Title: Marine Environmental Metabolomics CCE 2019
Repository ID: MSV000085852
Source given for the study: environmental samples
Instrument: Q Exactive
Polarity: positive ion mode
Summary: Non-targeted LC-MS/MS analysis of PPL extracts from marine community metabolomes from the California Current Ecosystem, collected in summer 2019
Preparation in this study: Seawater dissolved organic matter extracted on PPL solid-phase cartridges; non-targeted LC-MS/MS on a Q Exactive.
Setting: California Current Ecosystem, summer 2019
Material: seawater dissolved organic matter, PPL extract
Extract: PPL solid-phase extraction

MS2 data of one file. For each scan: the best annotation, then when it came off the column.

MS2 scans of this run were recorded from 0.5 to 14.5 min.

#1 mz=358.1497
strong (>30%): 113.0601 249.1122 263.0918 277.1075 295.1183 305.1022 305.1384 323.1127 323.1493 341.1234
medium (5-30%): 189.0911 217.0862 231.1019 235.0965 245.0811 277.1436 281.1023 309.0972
Likely formula C16H20O8 ([M+NH4]+, ion C16H24NO8+). Confidence 0.99. Retention time: 4.44 min.
Peak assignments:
m/z 341.1234 C16H21O8+ (NH3 lost)
m/z 323.1127 C16H19O7+ (H2O + NH3 lost)
m/z 309.0972 C15H17O7+ (CH7NO lost)
m/z 305.1022 C16H17O6+ (2 H2O + NH3 lost)
m/z 295.1183 C15H19O6+ (CH5NO2 lost)
m/z 281.1023 C14H17O6+ (C2H7NO2 lost)
m/z 277.1075 C15H17O5+ (CH7NO3 lost)
m/z 263.0918 C14H15O5+ (C2H9NO3 lost)
m/z 249.1122 C14H17O4+
m/z 245.0811 C14H13O4+
m/z 235.0965 C13H15O4+
m/z 231.1019 C14H15O3+
m/z 217.0862 C13H13O3+
m/z 189.0911 C12H13O2+
m/z 113.0601 C6H9O2+

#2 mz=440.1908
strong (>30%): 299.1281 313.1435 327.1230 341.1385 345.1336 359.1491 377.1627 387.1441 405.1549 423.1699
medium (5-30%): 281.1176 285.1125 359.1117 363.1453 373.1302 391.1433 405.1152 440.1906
Likely formula C21H26O9 ([M+NH4]+, ion C21H30NO9+). Confidence 0.94. Retention time: 5.06 min.
Peak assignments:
m/z 440.1906 C21H30NO9+ (precursor)
m/z 405.1549 C21H25O8+ (H2O + NH3 lost)
m/z 387.1441 C21H23O7+ (2 H2O + NH3 lost)
m/z 373.1302 C20H21O7+ (CH9NO2 lost)
m/z 363.1453 C19H23O7+ (C2H7NO2 lost)
m/z 359.1491 C20H23O6+ (CH7NO3 lost)
m/z 345.1336 C19H21O6+ (C2H9NO3 lost)
m/z 341.1385 C20H21O5+ (CH9NO4 lost)
m/z 327.1230 C19H19O5+
m/z 313.1435 C19H21O4+
m/z 299.1281 C18H19O4+
m/z 281.1176 C18H17O3+

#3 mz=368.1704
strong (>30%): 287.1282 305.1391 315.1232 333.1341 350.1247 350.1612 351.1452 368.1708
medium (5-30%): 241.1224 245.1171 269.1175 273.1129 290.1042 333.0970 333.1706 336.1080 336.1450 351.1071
The ion is C18H26NO7+. Confidence 1.00. Retention time: 4.72 min.
Peak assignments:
m/z 368.1708 C18H26NO7+ (precursor)
m/z 351.1452 C18H23O7+ (NH3 lost)
m/z 350.1612 C18H24NO6+ (H2O lost)
m/z 336.1450 C17H22NO6+ (CH4O lost)
m/z 333.1341 C18H21O6+ (H2O + NH3 lost)
m/z 315.1232 C18H19O5+ (2 H2O + NH3 lost)
m/z 305.1391 C17H21O5+ (CH5NO2 lost)
m/z 290.1042 C15H16NO5+ (C3H10O2 lost)
m/z 287.1282 C17H19O4+ (CH7NO3 lost)
m/z 273.1129 C16H17O4+ (C2H9NO3 lost)
m/z 269.1175 C17H17O3+ (CH9NO4 lost)
m/z 245.1171 C15H17O3+
m/z 241.1224 C16H17O2+

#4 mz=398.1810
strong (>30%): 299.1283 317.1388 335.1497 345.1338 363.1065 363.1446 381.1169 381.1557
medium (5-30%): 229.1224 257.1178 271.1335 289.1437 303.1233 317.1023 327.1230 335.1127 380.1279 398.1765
Likely formula C19H24O8 ([M+NH4]+, ion C19H28NO8+). Confidence 0.97. Retention time: 4.53 min.
Peak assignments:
m/z 381.1557 C19H25O8+ (NH3 lost)
m/z 363.1446 C19H23O7+ (H2O + NH3 lost)
m/z 345.1338 C19H21O6+ (2 H2O + NH3 lost)
m/z 335.1497 C18H23O6+ (CH5NO2 lost)
m/z 335.1127 C17H19O7+ (C2H9NO lost)
m/z 327.1230 C19H19O5+ (H9NO3 lost)
m/z 317.1388 C18H21O5+ (CH7NO3 lost)
m/z 317.1023 C17H17O6+ (C2H11NO2 lost)
m/z 303.1233 C17H19O5+ (C2H9NO3 lost)
m/z 299.1283 C18H19O4+ (CH9NO4 lost)
m/z 289.1437 C17H21O4+
m/z 271.1335 C17H19O3+
m/z 257.1178 C16H17O3+
m/z 229.1224 C15H17O2+

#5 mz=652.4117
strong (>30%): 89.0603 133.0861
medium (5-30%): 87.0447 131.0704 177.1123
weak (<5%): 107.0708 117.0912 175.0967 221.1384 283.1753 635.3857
Formula C28H58O15, ion [M+NH4]+. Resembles HO-PEG14-OH (C(CO)OCCOCCOCCOCCOCCOCCOCCOCCOCCOCCOCCOCCOCCO) but not peak for peak; possibly an isomer. Retention time: 4.68 min.
Peak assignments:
m/z 635.3857 C28H59O15+ (NH3 lost)
m/z 221.1384 C10H21O5+
m/z 177.1123 C8H17O4+
m/z 175.0967 C8H15O4+
m/z 133.0861 C6H13O3+
m/z 131.0704 C6H11O3+
m/z 117.0912 C6H13O2+
m/z 89.0603 C4H9O2+
m/z 87.0447 C4H7O2+

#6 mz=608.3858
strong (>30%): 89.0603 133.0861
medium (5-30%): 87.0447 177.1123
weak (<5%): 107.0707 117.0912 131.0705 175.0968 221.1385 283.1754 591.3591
C26H54O14, [M+NH4]+: HO-PEG13-OH or an isomer (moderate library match). C(COCCO)OCCOCCOCCOCCOCCOCCOCCOCCOCCOCCOCCO. Retention time: 4.54 min.
Peak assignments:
m/z 221.1385 C10H21O5+
m/z 177.1123 C8H17O4+
m/z 133.0861 C6H13O3+
m/z 117.0912 C6H13O2+
m/z 89.0603 C4H9O2+
m/z 87.0447 C4H7O2+

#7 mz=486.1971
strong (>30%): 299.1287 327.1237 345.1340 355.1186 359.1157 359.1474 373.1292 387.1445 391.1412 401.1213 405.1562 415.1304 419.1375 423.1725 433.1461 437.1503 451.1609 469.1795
Likely formula C22H28O11 ([M+NH4]+, ion C22H32NO11+). Confidence 0.96. Retention time: 4.88 min.
Peak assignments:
m/z 451.1609 C22H27O10+ (H2O + NH3 lost)
m/z 405.1562 C21H25O8+ (CH7NO3 lost)
m/z 391.1412 C20H23O8+ (C2H9NO3 lost)
m/z 387.1445 C21H23O7+ (CH9NO4 lost)
m/z 373.1292 C20H21O7+
m/z 355.1186 C20H19O6+
m/z 345.1340 C19H21O6+
m/z 327.1237 C19H19O5+

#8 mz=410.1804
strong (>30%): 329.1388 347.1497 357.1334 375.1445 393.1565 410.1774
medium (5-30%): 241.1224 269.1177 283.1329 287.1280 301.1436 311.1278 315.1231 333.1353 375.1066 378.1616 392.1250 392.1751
Likely formula C20H24O8 ([M+NH4]+, ion C20H28NO8+). Confidence 0.95. Retention time: 4.92 min.
Peak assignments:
m/z 410.1774 C20H28NO8+ (precursor)
m/z 393.1565 C20H25O8+ (NH3 lost)
m/z 375.1445 C20H23O7+ (H2O + NH3 lost)
m/z 357.1334 C20H21O6+ (2 H2O + NH3 lost)
m/z 347.1497 C19H23O6+ (CH5NO2 lost)
m/z 333.1353 C18H21O6+ (C2H7NO2 lost)
m/z 329.1388 C19H21O5+ (CH7NO3 lost)
m/z 315.1231 C18H19O5+ (C2H9NO3 lost)
m/z 311.1278 C19H19O4+ (CH9NO4 lost)
m/z 301.1436 C18H21O4+
m/z 287.1280 C17H19O4+
m/z 283.1329 C18H19O3+
m/z 269.1177 C17H17O3+
m/z 241.1224 C16H17O2+

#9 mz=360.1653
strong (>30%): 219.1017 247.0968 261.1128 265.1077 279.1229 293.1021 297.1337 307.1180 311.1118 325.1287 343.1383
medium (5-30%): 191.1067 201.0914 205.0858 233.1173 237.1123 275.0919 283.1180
Likely formula C16H22O8 ([M+NH4]+, ion C16H26NO8+). Confidence 0.99. Retention time: 4.72 min.
Peak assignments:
m/z 325.1287 C16H21O7+ (H2O + NH3 lost)
m/z 307.1180 C16H19O6+ (2 H2O + NH3 lost)
m/z 297.1337 C15H21O6+ (CH5NO2 lost)
m/z 293.1021 C15H17O6+ (CH9NO2 lost)
m/z 283.1180 C14H19O6+ (C2H7NO2 lost)
m/z 279.1229 C15H19O5+ (CH7NO3 lost)
m/z 275.0919 C15H15O5+ (CH11NO3 lost)
m/z 265.1077 C14H17O5+ (C2H9NO3 lost)
m/z 261.1128 C15H17O4+ (CH9NO4 lost)
m/z 247.0968 C14H15O4+
m/z 237.1123 C13H17O4+
m/z 233.1173 C14H17O3+
m/z 219.1017 C13H15O3+
m/z 201.0914 C13H13O2+
m/z 191.1067 C12H15O2+

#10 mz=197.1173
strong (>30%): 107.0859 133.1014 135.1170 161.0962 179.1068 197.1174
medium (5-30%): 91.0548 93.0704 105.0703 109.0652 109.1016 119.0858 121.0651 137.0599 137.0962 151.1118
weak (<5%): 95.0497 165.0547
Loliolide, C11H16O3, [M+H]+, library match (level 2). SMILES CC1(C)CC(O)CC2(C)OC(=O)C=C12. Compound class: Organoheterocyclic compounds > Benzofurans. Retention time: 4.86 min.
Peak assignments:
m/z 197.1174 C11H17O3+ (precursor)
m/z 179.1068 C11H15O2+ (H2O lost)
m/z 161.0962 C11H13O+ (2 H2O lost)
m/z 151.1118 C10H15O+ (CH2O2 lost)
m/z 137.0962 C9H13O+ (C2H4O2 lost)
m/z 137.0599 C8H9O2+ (C3H8O lost)
m/z 135.1170 C10H15+ (CH2O3 lost)
m/z 133.1014 C10H13+ (CH2O2 + H2O lost)
m/z 121.0651 C8H9O+ (C3H8O2 lost)
m/z 119.0858 C9H11+ (C2H6O3 lost)
m/z 109.1016 C8H13+ (C3H4O3 lost)
m/z 109.0652 C7H9O+ (C4H8O2 lost)
m/z 107.0859 C8H11+ (C3H6O3 lost)
m/z 105.0703 C8H9+ (C3H8O3 lost)
m/z 95.0497 C6H7O+
m/z 93.0704 C7H9+
m/z 91.0548 C7H7+

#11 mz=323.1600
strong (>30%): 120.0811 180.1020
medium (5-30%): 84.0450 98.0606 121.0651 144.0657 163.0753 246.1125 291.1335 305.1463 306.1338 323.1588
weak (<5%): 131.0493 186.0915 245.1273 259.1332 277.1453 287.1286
The ion is C16H23N2O5+. Class: Carboxylic acids and derivatives. Confidence 1.00. Retention time: 4.64 min.
Peak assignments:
m/z 323.1588 C16H23N2O5+ (precursor)
m/z 306.1338 C16H20NO5+ (NH3 lost)
m/z 246.1125 C14H16NO3+ (C2H7NO2 lost)
m/z 186.0915 C12H12NO+
m/z 180.1020 C10H14NO2+
m/z 163.0753 C10H11O2+
m/z 144.0657 C6H10NO3+
m/z 131.0493 C9H7O+
m/z 121.0651 C8H9O+
m/z 120.0811 C8H10N+
m/z 98.0606 C5H8NO+
m/z 84.0450 C4H6NO+

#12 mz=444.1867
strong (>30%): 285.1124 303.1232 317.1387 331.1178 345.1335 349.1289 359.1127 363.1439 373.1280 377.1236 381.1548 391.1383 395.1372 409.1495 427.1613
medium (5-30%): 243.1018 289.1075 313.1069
Likely formula C20H26O10 ([M+NH4]+, ion C20H30NO10+). Confidence 0.99. Retention time: 4.81 min.
Peak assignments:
m/z 427.1613 C20H27O10+ (NH3 lost)
m/z 409.1495 C20H25O9+ (H2O + NH3 lost)
m/z 391.1383 C20H23O8+ (2 H2O + NH3 lost)
m/z 381.1548 C19H25O8+ (CH5NO2 lost)
m/z 377.1236 C19H21O8+ (CH9NO2 lost)
m/z 373.1280 C20H21O7+ (H9NO3 lost)
m/z 363.1439 C19H23O7+ (CH7NO3 lost)
m/z 359.1127 C19H19O7+ (CH11NO3 lost)
m/z 349.1289 C18H21O7+ (C2H9NO3 lost)
m/z 345.1335 C19H21O6+ (CH9NO4 lost)
m/z 331.1178 C18H19O6+
m/z 317.1387 C18H21O5+
m/z 313.1069 C18H17O5+
m/z 303.1232 C17H19O5+
m/z 285.1124 C17H17O4+
m/z 243.1018 C15H15O3+

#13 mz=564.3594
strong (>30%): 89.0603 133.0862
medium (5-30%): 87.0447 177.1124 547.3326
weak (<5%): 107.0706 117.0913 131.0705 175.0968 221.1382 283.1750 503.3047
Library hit: dodecaethylene glycol; C24H50O13; [M+NH4]+; OCCOCCOCCOCCOCCOCCOCCOCCOCCOCCOCCOCCO. Belongs to Organic oxygen compounds > Organooxygen compounds. Retention time: 4.47 min.
Peak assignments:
m/z 547.3326 C24H51O13+ (NH3 lost)
m/z 221.1382 C10H21O5+ from *CCOCCOCCOCCOCCO
m/z 177.1124 C8H17O4+ from *CCOCCOCCOCCO
m/z 175.0968 C8H15O4+
m/z 133.0862 C6H13O3+ from *CCOCCOCCO
m/z 131.0705 C6H11O3+
m/z 117.0913 C6H13O2+
m/z 89.0603 C4H9O2+ from *CCOCCO
m/z 87.0447 C4H7O2+

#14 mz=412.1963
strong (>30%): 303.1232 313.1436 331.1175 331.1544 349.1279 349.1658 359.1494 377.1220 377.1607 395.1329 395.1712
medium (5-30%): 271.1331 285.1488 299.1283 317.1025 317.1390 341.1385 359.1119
Likely formula C20H26O8 ([M+NH4]+, ion C20H30NO8+). Confidence 0.98. Retention time: 5.04 min.
Peak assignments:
m/z 395.1712 C20H27O8+ (NH3 lost)
m/z 377.1607 C20H25O7+ (H2O + NH3 lost)
m/z 359.1494 C20H23O6+ (2 H2O + NH3 lost)
m/z 349.1658 C19H25O6+ (CH5NO2 lost)
m/z 349.1279 C18H21O7+ (C2H9NO lost)
m/z 341.1385 C20H21O5+ (H9NO3 lost)
m/z 331.1544 C19H23O5+ (CH7NO3 lost)
m/z 331.1175 C18H19O6+ (C2H11NO2 lost)
m/z 317.1390 C18H21O5+ (C2H9NO3 lost)
m/z 317.1025 C17H17O6+ (C3H13NO2 lost)
m/z 313.1436 C19H21O4+ (CH9NO4 lost)
m/z 303.1232 C17H19O5+
m/z 299.1283 C18H19O4+
m/z 285.1488 C18H21O3+
m/z 271.1331 C17H19O3+

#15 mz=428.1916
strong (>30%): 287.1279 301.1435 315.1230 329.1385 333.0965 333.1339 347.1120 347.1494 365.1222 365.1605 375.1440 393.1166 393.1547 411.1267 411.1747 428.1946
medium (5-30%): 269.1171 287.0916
Likely formula C20H26O9 ([M+NH4]+, ion C20H30NO9+). Confidence 0.99. Retention time: 4.70 min.
Peak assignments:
m/z 428.1946 C20H30NO9+ (precursor)
m/z 393.1547 C20H25O8+ (H2O + NH3 lost)
m/z 375.1440 C20H23O7+ (2 H2O + NH3 lost)
m/z 365.1605 C19H25O7+ (CH5NO2 lost)
m/z 347.1494 C19H23O6+ (CH7NO3 lost)
m/z 333.1339 C18H21O6+ (C2H9NO3 lost)
m/z 329.1385 C19H21O5+ (CH9NO4 lost)
m/z 315.1230 C18H19O5+
m/z 301.1435 C18H21O4+
m/z 287.1279 C17H19O4+
m/z 269.1171 C17H17O3+

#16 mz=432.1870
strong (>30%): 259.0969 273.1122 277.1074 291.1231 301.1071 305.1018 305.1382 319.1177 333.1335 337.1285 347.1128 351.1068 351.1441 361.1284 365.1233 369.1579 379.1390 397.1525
Likely formula C19H26O10 ([M+NH4]+, ion C19H30NO10+). Confidence 0.92. Retention time: 4.52 min.
Peak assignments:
m/z 379.1390 C19H23O8+ (2 H2O + NH3 lost)
m/z 365.1233 C18H21O8+ (CH9NO2 lost)
m/z 361.1284 C19H21O7+ (H9NO3 lost)
m/z 351.1441 C18H23O7+ (CH7NO3 lost)
m/z 347.1128 C18H19O7+ (CH11NO3 lost)
m/z 337.1285 C17H21O7+ (C2H9NO3 lost)
m/z 333.1335 C18H21O6+ (CH9NO4 lost)
m/z 319.1177 C17H19O6+
m/z 305.1382 C17H21O5+
m/z 305.1018 C16H17O6+
m/z 301.1071 C17H17O5+
m/z 291.1231 C16H19O5+
m/z 273.1122 C16H17O4+

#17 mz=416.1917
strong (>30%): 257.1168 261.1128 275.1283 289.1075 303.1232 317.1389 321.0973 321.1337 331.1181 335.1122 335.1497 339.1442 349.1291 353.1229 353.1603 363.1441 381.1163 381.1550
Likely formula C19H26O9 ([M+NH4]+, ion C19H30NO9+). Confidence 0.97. Retention time: 5.19 min.
Peak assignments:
m/z 381.1550 C19H25O8+ (H2O + NH3 lost)
m/z 363.1441 C19H23O7+ (2 H2O + NH3 lost)
m/z 353.1603 C18H25O7+ (CH5NO2 lost)
m/z 353.1229 C17H21O8+ (C2H9NO lost)
m/z 349.1291 C18H21O7+ (CH9NO2 lost)
m/z 339.1442 C17H23O7+ (C2H7NO2 lost)
m/z 335.1497 C18H23O6+ (CH7NO3 lost)
m/z 335.1122 C17H19O7+ (C2H11NO2 lost)
m/z 331.1181 C18H19O6+ (CH11NO3 lost)
m/z 321.1337 C17H21O6+ (C2H9NO3 lost)
m/z 321.0973 C16H17O7+ (C3H13NO2 lost)
m/z 317.1389 C18H21O5+ (CH9NO4 lost)
m/z 303.1232 C17H19O5+
m/z 289.1075 C16H17O5+
m/z 275.1283 C16H19O4+

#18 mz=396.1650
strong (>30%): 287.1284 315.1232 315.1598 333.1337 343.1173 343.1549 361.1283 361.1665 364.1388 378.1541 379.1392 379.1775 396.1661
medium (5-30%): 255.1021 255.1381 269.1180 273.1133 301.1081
The ion is C19H26NO8+. Confidence 0.99. Retention time: 5.17 min.
Peak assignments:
m/z 396.1661 C19H26NO8+ (precursor)
m/z 379.1392 C19H23O8+ (NH3 lost)
m/z 364.1388 C18H22NO7+ (CH4O lost)
m/z 361.1283 C19H21O7+ (H2O + NH3 lost)
m/z 343.1173 C19H19O6+ (2 H2O + NH3 lost)
m/z 333.1337 C18H21O6+ (CH5NO2 lost)
m/z 315.1232 C18H19O5+ (CH7NO3 lost)
m/z 301.1081 C17H17O5+ (C2H9NO3 lost)
m/z 287.1284 C17H19O4+
m/z 273.1133 C16H17O4+
m/z 269.1180 C17H17O3+
m/z 255.1381 C17H19O2+
m/z 255.1021 C16H15O3+

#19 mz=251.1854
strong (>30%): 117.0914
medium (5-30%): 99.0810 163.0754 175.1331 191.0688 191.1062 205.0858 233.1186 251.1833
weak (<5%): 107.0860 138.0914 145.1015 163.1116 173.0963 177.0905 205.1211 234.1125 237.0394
Likely formula C12H26O5 ([M+H]+, ion C12H27O5+). Class: Organooxygen compounds. Confidence 0.99. Retention time: 4.56 min.
Peak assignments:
m/z 251.1833 C12H27O5+ (precursor)
m/z 175.1331 C9H19O3+ (C3H8O2 lost)
m/z 163.1116 C11H15O+ (CH12O4 lost)
m/z 117.0914 C6H13O2+
m/z 99.0810 C6H11O+

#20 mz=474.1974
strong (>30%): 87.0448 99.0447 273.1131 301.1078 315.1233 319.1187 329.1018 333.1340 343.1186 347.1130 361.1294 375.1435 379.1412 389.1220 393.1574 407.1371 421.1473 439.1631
The ion is C21H32NO11+. Confidence 0.97. Retention time: 4.90 min.
Peak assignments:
m/z 439.1631 C21H27O10+ (H2O + NH3 lost)
m/z 379.1412 C19H23O8+ (C2H9NO3 lost)
m/z 375.1435 C20H23O7+ (CH9NO4 lost)
m/z 361.1294 C19H21O7+
m/z 347.1130 C18H19O7+
m/z 343.1186 C19H19O6+
m/z 333.1340 C18H21O6+
m/z 329.1018 C18H17O6+
m/z 315.1233 C18H19O5+
m/z 99.0447 C5H7O2+
m/z 87.0448 C4H7O2+

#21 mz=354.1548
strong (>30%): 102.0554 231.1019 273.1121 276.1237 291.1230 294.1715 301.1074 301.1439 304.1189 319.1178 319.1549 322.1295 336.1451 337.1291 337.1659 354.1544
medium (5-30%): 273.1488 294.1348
The ion is C17H24NO7+. Confidence 1.00. Retention time: 4.61 min.
Peak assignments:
m/z 354.1544 C17H24NO7+ (precursor)
m/z 337.1291 C17H21O7+ (NH3 lost)
m/z 336.1451 C17H22NO6+ (H2O lost)
m/z 322.1295 C16H20NO6+ (CH4O lost)
m/z 319.1178 C17H19O6+ (H2O + NH3 lost)
m/z 304.1189 C16H18NO5+ (CH6O2 lost)
m/z 301.1074 C17H17O5+ (2 H2O + NH3 lost)
m/z 294.1348 C15H20NO5+ (C2H4O2 lost)
m/z 291.1230 C16H19O5+ (CH5NO2 lost)
m/z 276.1237 C15H18NO4+ (C2H6O3 lost)
m/z 273.1121 C16H17O4+ (CH7NO3 lost)
m/z 231.1019 C14H15O3+
m/z 102.0554 C4H8NO2+

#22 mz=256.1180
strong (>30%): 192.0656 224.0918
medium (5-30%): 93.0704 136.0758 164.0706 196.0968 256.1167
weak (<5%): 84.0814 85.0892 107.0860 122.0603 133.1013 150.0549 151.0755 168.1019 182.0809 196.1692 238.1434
Likely formula C12H17NO5 ([M+H]+, ion C12H18NO5+). Confidence 0.94. Retention time: 4.72 min.
Ranked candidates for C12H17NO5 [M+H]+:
COC(=O)CCC1(C)C=C(CC(=O)OC)NC1=O, p=0.08
COC(=O)C=C1CNC(=O)C1(C)CCC(=O)OC, p=0.06
COC(=O)CCC1C(=O)NC2(C)OC(=O)CC12C, p=0.04
other, p=0.82
Peak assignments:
m/z 256.1167 C12H18NO5+ (precursor)
m/z 224.0918 C11H14NO4+ (CH4O lost)
m/z 196.0968 C10H14NO3+ (C2H4O2 lost)
m/z 192.0656 C10H10NO3+ (C2H8O2 lost)
m/z 164.0706 C9H10NO2+ (C3H8O3 lost)
m/z 136.0758 C8H10NO+
m/z 133.1013 C10H13+
m/z 122.0603 C7H8NO+
m/z 93.0704 C7H9+

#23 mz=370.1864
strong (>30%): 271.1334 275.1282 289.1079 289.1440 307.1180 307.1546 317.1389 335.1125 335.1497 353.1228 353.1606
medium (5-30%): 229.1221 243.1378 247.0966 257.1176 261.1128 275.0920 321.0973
Likely formula C18H24O7 ([M+NH4]+, ion C18H28NO7+). Confidence 0.98. Retention time: 5.12 min.
Peak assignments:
m/z 353.1606 C18H25O7+ (NH3 lost)
m/z 335.1497 C18H23O6+ (H2O + NH3 lost)
m/z 317.1389 C18H21O5+ (2 H2O + NH3 lost)
m/z 307.1546 C17H23O5+ (CH5NO2 lost)
m/z 307.1180 C16H19O6+ (C2H9NO lost)
m/z 289.1440 C17H21O4+ (CH7NO3 lost)
m/z 289.1079 C16H17O5+ (C2H11NO2 lost)
m/z 275.1282 C16H19O4+ (C2H9NO3 lost)
m/z 275.0920 C15H15O5+ (C3H13NO2 lost)
m/z 271.1334 C17H19O3+ (CH9NO4 lost)
m/z 261.1128 C15H17O4+
m/z 257.1176 C16H17O3+
m/z 243.1378 C16H19O2+
m/z 229.1221 C15H17O2+

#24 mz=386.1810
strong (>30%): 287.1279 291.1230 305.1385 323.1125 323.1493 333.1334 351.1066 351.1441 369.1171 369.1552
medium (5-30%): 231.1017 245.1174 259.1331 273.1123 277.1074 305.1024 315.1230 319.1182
Likely formula C18H24O8 ([M+NH4]+, ion C18H28NO8+). Confidence 0.98. Retention time: 4.66 min.
Peak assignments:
m/z 369.1552 C18H25O8+ (NH3 lost)
m/z 351.1441 C18H23O7+ (H2O + NH3 lost)
m/z 333.1334 C18H21O6+ (2 H2O + NH3 lost)
m/z 323.1493 C17H23O6+ (CH5NO2 lost)
m/z 323.1125 C16H19O7+ (C2H9NO lost)
m/z 319.1182 C17H19O6+ (CH9NO2 lost)
m/z 315.1230 C18H19O5+ (H9NO3 lost)
m/z 305.1385 C17H21O5+ (CH7NO3 lost)
m/z 305.1024 C16H17O6+ (C2H11NO2 lost)
m/z 291.1230 C16H19O5+ (C2H9NO3 lost)
m/z 287.1279 C17H19O4+ (CH9NO4 lost)
m/z 277.1074 C15H17O5+
m/z 273.1123 C16H17O4+
m/z 259.1331 C16H19O3+
m/z 245.1174 C15H17O3+

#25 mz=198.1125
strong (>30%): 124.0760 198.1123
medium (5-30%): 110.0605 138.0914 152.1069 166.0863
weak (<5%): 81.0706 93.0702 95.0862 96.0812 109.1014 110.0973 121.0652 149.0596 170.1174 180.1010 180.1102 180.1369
Likely formula C10H15NO3 ([M+H]+, ion C10H16NO3+). Confidence 0.72. Retention time: 5.05 min.
Peak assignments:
m/z 198.1123 C10H16NO3+ (precursor)
m/z 166.0863 C9H12NO2+ (CH4O lost)
m/z 152.1069 C9H14NO+ (CH2O2 lost)
m/z 138.0914 C8H12NO+ (C2H4O2 lost)
m/z 124.0760 C7H10NO+ (C3H6O2 lost)
m/z 110.0605 C6H8NO+ (C4H8O2 lost)
